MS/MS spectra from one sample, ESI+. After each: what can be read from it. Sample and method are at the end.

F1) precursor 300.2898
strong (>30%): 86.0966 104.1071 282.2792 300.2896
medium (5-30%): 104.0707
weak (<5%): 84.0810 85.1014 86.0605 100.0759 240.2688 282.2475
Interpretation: Ion C18H38NO2+, likely [M+H]+ of C18H37NO2; structure open. Confidence 0.74. Elutes at 5.0 min.
Peaks: 85.1014 = C6H13+; 86.0966 = C5H12N+; 100.0759 = C5H10NO+; 104.0707 = C4H10NO2+; 104.1071 = C5H14NO+; 282.2792 = C18H36NO+; 300.2896 = precursor

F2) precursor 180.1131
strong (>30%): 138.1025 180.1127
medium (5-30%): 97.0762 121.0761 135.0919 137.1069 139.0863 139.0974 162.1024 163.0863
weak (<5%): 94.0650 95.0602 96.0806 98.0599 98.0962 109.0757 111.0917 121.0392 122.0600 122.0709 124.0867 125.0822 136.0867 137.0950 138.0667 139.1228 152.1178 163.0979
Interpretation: Ion C9H14N3O+, likely [M+H]+ of C9H13N3O; structure open. Confidence 0.81. Elutes at 7.7 min.
Peaks: 94.0650 = C6H8N+; 96.0806 = C6H10N+; 97.0762 = C5H9N2+; 109.0757 = C6H9N2+; 111.0917 = C6H11N2+; 121.0392 = C6H5N2O+; 121.0761 = C7H9N2+; 122.0600 = C7H8NO+; 122.0709 = C6H8N3+; 124.0867 = C6H10N3+; 135.0919 = C8H11N2+; 136.0867 = C7H10N3+; 137.1069 = C8H13N2+; 138.1025 = C7H12N3+; 139.0863 = C7H11N2O+; 152.1178 = C8H14N3+; 162.1024 = C9H12N3+; 163.0863 = C9H11N2O+; 180.1127 = precursor

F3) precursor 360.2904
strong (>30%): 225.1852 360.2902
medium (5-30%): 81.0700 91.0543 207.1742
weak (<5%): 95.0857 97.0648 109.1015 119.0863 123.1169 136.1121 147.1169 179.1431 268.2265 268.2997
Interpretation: Composition C23H38NO2+; not identified further. Likely class: Benzene and substituted derivatives. Confidence 0.95. Elutes at 4.5 min.
Peaks: 81.0700 = C6H9+; 91.0543 = C7H7+; 207.1742 = C14H23O+; 225.1852 = C14H25O2+; 360.2902 = precursor

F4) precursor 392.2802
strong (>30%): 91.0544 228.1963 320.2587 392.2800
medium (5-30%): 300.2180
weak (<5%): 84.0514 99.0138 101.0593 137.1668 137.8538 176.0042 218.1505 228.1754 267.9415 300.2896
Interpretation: Ion formula probably C23H38NO4+. Confidence 0.88. Elutes at 3.9 min.
Peaks: 91.0544 = C7H7+; 228.1963 = C13H26NO2+; 300.2180 = C16H30NO4+; 320.2587 = C20H34NO2+; 392.2800 = precursor

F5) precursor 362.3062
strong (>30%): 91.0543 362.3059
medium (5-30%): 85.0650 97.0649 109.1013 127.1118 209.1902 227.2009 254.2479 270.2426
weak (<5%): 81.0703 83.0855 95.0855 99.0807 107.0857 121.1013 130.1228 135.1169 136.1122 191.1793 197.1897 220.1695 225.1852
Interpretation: Composition C23H40NO2+; not identified further. Likely class: Benzene and substituted derivatives. Confidence 1.00. Elutes at 4.2 min.
Peaks: 81.0703 = C6H9+; 85.0650 = C5H9O+; 91.0543 = C7H7+; 97.0649 = C6H9O+; 99.0807 = C6H11O+; 109.1013 = C8H13+; 121.1013 = C9H13+; 127.1118 = C8H15O+; 136.1122 = C9H14N+; 209.1902 = C14H25O+; 220.1695 = C14H22NO+; 225.1852 = C14H25O2+; 227.2009 = C14H27O2+; 254.2479 = C16H32NO+; 270.2426 = C16H32NO2+; 362.3059 = precursor

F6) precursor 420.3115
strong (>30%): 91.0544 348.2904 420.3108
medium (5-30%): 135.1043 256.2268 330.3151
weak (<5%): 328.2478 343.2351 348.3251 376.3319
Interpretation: Composition C25H42NO4+; not identified further. Confidence 0.98. Elutes at 4.5 min.
Peaks: 91.0544 = C7H7+; 135.1043 = C9H13N+•; 256.2268 = C15H30NO2+; 328.2478 = C18H34NO4+; 330.3151 = C23H40N+; 348.2904 = C22H38NO2+; 420.3108 = precursor
Possible structures for C25H42NO4 [M]+ (probability): benzyl-bis(2-carboxyethyl)-dodecylazanium, CCCCCCCCCCCC[N+](CCC(=O)O)(CCC(=O)O)Cc1ccccc1 30%; none of these 70%

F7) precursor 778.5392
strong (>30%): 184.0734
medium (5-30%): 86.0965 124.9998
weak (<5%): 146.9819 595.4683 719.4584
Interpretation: Ion C44H77NO8P+, likely [M+H]+ of C44H76NO8P; structure open. Likely class: Glycerophospholipids. Confidence 0.97. Elutes at 4.6 min.
Peaks: 86.0965 = C5H12N+; 124.9998 = C2H6O4P+; 184.0734 = C5H15NO4P+

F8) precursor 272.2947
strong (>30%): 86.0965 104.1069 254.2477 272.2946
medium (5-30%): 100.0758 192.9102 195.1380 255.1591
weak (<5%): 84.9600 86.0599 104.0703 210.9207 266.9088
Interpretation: Composition C17H38NO+; not identified further. Confidence 0.93. Elutes at 4.6 min.
Peaks: 86.0965 = C5H12N+; 104.1069 = C5H14NO+; 272.2946 = precursor

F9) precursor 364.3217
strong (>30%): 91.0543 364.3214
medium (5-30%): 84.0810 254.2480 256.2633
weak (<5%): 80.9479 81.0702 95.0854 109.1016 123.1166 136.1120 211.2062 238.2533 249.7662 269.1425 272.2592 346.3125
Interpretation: Ion C23H42NO2+, likely [M]+ of C23H42NO2; structure open. Likely class: Benzene and substituted derivatives. Confidence 0.81. Elutes at 4.6 min.
Peaks: 81.0702 = C6H9+; 84.0810 = C5H10N+; 91.0543 = C7H7+; 95.0854 = C7H11+; 136.1120 = C9H14N+; 211.2062 = C14H27O+; 238.2533 = C16H32N+; 254.2480 = C16H32NO+; 256.2633 = C16H34NO+; 272.2592 = C16H34NO2+; 364.3214 = precursor

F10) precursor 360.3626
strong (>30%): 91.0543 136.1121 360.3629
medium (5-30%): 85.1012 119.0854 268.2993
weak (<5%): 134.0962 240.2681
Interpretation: Composition C25H46N+; not identified further. Confidence 1.00. Elutes at 5.5 min.
Peaks: 85.1012 = C6H13+; 91.0543 = C7H7+; 119.0854 = C9H11+; 136.1121 = C9H14N+; 268.2993 = C18H38N+; 360.3629 = precursor

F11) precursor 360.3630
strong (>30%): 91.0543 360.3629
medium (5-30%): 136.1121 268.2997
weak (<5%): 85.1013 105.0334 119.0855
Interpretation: Composition C25H46N+; not identified further. Likely class: Benzene and substituted derivatives. Confidence 1.00. Elutes at 6.2 min.
Peaks: 91.0543 = C7H7+; 119.0855 = C9H11+; 136.1121 = C9H14N+; 268.2997 = C18H38N+; 360.3629 = precursor

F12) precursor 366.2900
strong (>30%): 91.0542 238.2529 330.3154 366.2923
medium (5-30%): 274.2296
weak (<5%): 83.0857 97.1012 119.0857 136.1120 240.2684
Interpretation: Ion C23H41ClN+, likely [M+H]+ of C23H40ClN; structure open. Likely class: Benzene and substituted derivatives. Confidence 0.95. Elutes at 5.3 min.
Peaks: 91.0542 = C7H7+; 238.2529 = C16H32N+; 240.2684 = C16H34N+; 274.2296 = C16H33ClN+; 330.3154 = C23H40N+; 366.2923 = precursor

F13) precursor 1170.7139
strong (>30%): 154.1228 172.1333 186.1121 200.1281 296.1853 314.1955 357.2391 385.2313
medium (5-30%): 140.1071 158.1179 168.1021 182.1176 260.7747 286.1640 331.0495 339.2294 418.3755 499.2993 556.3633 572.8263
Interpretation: Ion C57H100N7O18+, likely [M+NH4]+ of C57H96N6O18; structure open. Confidence 0.95. Elutes at 6.6 min.
Peaks: 140.1071 = C8H14NO+; 154.1228 = C9H16NO+; 158.1179 = C8H16NO2+; 168.1021 = C9H14NO2+; 172.1333 = C9H18NO2+; 182.1176 = C10H16NO2+; 186.1121 = C9H16NO3+; 200.1281 = C10H18NO3+; 296.1853 = C16H26NO4+; 418.3755 = C21H48N5O3+
Possible structures for C57H96N6O18 [M+NH4]+ (probability): Cereulide, CC(C)CC1OC(=O)C(C(C)C)N=C(O)C(C(C)C)OC(=O)C(C)N=C(O)C(CC(C)C)OC(=O)C(C(C)C)N=C(O)C(C(C)C)OC(=O)C(C)N=C(O)C(CC(C)C)OC(=O)C(C(C)C)N=C(O)C(C(C)C)OC(=O)C(C)N=C1O 30%; none of these 70%

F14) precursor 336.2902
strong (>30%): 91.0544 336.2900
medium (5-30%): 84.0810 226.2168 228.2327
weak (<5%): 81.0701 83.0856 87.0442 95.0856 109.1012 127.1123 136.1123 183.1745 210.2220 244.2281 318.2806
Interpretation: Composition C21H38NO2+; not identified further. Likely class: Benzene and substituted derivatives. Confidence 1.00. Elutes at 4.0 min.
Peaks: 81.0701 = C6H9+; 84.0810 = C5H10N+; 87.0442 = C4H7O2+; 91.0544 = C7H7+; 95.0856 = C7H11+; 109.1012 = C8H13+; 136.1123 = C9H14N+; 183.1745 = C12H23O+; 210.2220 = C14H28N+; 226.2168 = C14H28NO+; 228.2327 = C14H30NO+; 244.2281 = C14H30NO2+; 336.2900 = precursor

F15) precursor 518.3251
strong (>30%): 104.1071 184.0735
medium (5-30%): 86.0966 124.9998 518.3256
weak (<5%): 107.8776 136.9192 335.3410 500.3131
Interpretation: Level 3: LPC 18:3 | C26H48NO7P | [M+H]+. Elutes at 4.9 min.
Peaks: 86.0966 = C5H12N+; 104.1071 = C5H14NO+; 124.9998 = C2H6O4P+; 184.0735 = C5H15NO4P+; 518.3256 = precursor

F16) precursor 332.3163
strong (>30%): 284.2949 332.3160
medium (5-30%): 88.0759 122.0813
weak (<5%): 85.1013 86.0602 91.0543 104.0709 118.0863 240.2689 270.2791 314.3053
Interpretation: Ion C19H42NO3+, likely [M+H]+ of C19H41NO3; structure open. Confidence 0.77. Elutes at 5.1 min.
Peaks: 88.0759 = C4H10NO+; 91.0543 = C7H7+; 118.0863 = C5H12NO2+; 122.0813 = C4H12NO3+; 284.2949 = C18H38NO+; 314.3053 = C19H40NO2+; 332.3160 = precursor
Possible structures for C19H41NO3 [M+H]+ (probability): CCCCCCCCCCCCCCC[N+]([O-])(CCO)CCO (in silico) 20%; none of these 80%

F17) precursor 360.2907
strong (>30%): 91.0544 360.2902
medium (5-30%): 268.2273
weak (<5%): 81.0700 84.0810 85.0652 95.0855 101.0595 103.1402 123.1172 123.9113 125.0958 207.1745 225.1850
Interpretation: Composition C23H38NO2+; not identified further. Likely class: Benzene and substituted derivatives. Confidence 1.00. Elutes at 3.8 min.
Peaks: 81.0700 = C6H9+; 85.0652 = C5H9O+; 91.0544 = C7H7+; 95.0855 = C7H11+; 207.1745 = C14H23O+; 225.1850 = C14H25O2+; 268.2273 = C16H30NO2+; 360.2902 = precursor

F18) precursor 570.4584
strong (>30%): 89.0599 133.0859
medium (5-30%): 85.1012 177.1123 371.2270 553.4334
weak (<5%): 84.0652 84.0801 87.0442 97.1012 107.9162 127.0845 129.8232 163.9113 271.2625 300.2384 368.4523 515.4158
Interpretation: Ion C29H64NO9+, likely [M+NH4]+ of C29H60O9; structure open. Likely class: Organooxygen compounds. Confidence 0.93. Elutes at 5.6 min.
Peaks: 85.1012 = C6H13+; 87.0442 = C4H7O2+; 89.0599 = C4H9O2+; 133.0859 = C6H13O3+; 177.1123 = C8H17O4+; 371.2270 = C16H35O9+; 553.4334 = C29H61O9+
Possible structures for C29H60O9 [M+NH4]+ (probability): CCCCCCCCCCCC(C)OCCOCCOCCOCCOCCOCCOCCOCCO 26%; CCCCCCCCCCCCCOCCOCCOCCOCCOCCOCCOCCOCCO 14%; CCCCCCCCCCC(CC)OCCOCCOCCOCCOCCOCCOCCOCCO (in silico) 4%; CCCCCCC(CCCCCC)OCCOCCOCCOCCOCCOCCOCCOCCO (in silico) 3%; none of these 53%

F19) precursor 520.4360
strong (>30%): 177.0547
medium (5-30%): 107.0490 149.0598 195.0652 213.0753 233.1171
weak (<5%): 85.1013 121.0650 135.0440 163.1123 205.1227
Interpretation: Ion C32H58NO4+, likely [M+NH4]+ of C32H54O4; structure open. Confidence 0.94. Elutes at 6.9 min.
Peaks: 107.0490 = C7H7O+; 149.0598 = C9H9O2+; 177.0547 = C10H9O3+; 195.0652 = C10H11O4+; 205.1227 = C13H17O2+; 233.1171 = C14H17O3+

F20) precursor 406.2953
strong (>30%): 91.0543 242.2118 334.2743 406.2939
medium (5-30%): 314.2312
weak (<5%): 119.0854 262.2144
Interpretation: Composition C24H40NO4+; not identified further. Confidence 0.93. Elutes at 4.2 min.
Peaks: 91.0543 = C7H7+; 242.2118 = C14H28NO2+; 314.2312 = C17H32NO4+; 334.2743 = C21H36NO2+; 406.2939 = precursor

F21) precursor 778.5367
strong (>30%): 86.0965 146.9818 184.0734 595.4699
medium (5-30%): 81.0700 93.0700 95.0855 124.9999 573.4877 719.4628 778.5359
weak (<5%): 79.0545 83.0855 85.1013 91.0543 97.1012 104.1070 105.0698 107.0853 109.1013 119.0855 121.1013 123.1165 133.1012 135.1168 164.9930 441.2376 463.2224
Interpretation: Composition C42H78NNaO8P+; not identified further. Likely class: Glycerophospholipids. Confidence 0.97. Elutes at 7.7 min.
Peaks: 81.0700 = C6H9+; 86.0965 = C5H12N+; 93.0700 = C7H9+; 95.0855 = C7H11+; 109.1013 = C8H13+; 146.9818 = C2H5NaO4P+; 719.4628 = C39H69NaO8P+; 778.5359 = precursor

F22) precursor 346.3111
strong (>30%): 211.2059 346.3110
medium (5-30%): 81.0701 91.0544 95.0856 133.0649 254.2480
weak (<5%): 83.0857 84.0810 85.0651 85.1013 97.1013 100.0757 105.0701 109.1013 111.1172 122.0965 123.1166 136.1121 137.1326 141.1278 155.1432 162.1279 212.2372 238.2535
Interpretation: Composition C23H40NO+; not identified further. Likely class: Benzene and substituted derivatives. Confidence 1.00. Elutes at 5.1 min.
Peaks: 81.0701 = C6H9+; 84.0810 = C5H10N+; 85.1013 = C6H13+; 91.0544 = C7H7+; 95.0856 = C7H11+; 100.0757 = C5H10NO+; 105.0701 = C8H9+; 109.1013 = C8H13+; 133.0649 = C9H9O+; 136.1121 = C9H14N+; 155.1432 = C10H19O+; 162.1279 = C11H16N+; 211.2059 = C14H27O+; 212.2372 = C14H30N+; 254.2480 = C16H32NO+; 346.3110 = precursor

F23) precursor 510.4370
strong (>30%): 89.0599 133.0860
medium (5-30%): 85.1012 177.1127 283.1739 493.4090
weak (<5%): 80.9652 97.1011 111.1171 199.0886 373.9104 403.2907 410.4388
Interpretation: Ion C27H60NO7+, likely [M+NH4]+ of C27H56O7; structure open. Likely class: Organooxygen compounds. Confidence 0.97. Elutes at 5.8 min.
Peaks: 85.1012 = C6H13+; 97.1011 = C7H13+; 283.1739 = C12H27O7+; 493.4090 = C27H57O7+
Possible structures for C27H56O7 [M+NH4]+ (probability): CCCCCCCCCCCCCCCOCCOCCOCCOCCOCCOCCO 50%; none of these 50%

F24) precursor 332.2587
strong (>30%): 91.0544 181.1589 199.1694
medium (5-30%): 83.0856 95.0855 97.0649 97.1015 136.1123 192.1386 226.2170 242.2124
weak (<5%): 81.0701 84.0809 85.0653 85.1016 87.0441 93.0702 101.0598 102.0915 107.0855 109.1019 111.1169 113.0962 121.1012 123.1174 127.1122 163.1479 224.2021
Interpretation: Composition C21H34NO2+; not identified further. Confidence 0.93. Elutes at 4.0 min.
Peaks: 83.0856 = C6H11+; 91.0544 = C7H7+; 95.0855 = C7H11+; 97.0649 = C6H9O+; 97.1015 = C7H13+; 136.1123 = C9H14N+; 181.1589 = C12H21O+; 192.1386 = C12H18NO+; 199.1694 = C12H23O2+; 226.2170 = C14H28NO+; 242.2124 = C14H28NO2+

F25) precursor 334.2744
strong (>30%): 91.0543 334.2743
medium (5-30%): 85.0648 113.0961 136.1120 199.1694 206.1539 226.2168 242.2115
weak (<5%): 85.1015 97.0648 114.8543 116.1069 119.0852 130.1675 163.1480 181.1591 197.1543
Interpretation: Composition C21H36NO2+; not identified further. Confidence 0.99. Elutes at 3.7 min.
Peaks: 85.0648 = C5H9O+; 85.1015 = C6H13+; 91.0543 = C7H7+; 113.0961 = C7H13O+; 116.1069 = C6H14NO+; 136.1120 = C9H14N+; 199.1694 = C12H23O2+; 206.1539 = C13H20NO+; 226.2168 = C14H28NO+; 242.2115 = C14H28NO2+; 334.2743 = precursor

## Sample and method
Source: Cucumis melo
Mass spectrometer: Q Exactive
Preparation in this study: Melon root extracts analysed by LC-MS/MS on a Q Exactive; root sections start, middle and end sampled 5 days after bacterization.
Sample: material: root, start section; time: 5 days
Data set: bacterized roots
Repository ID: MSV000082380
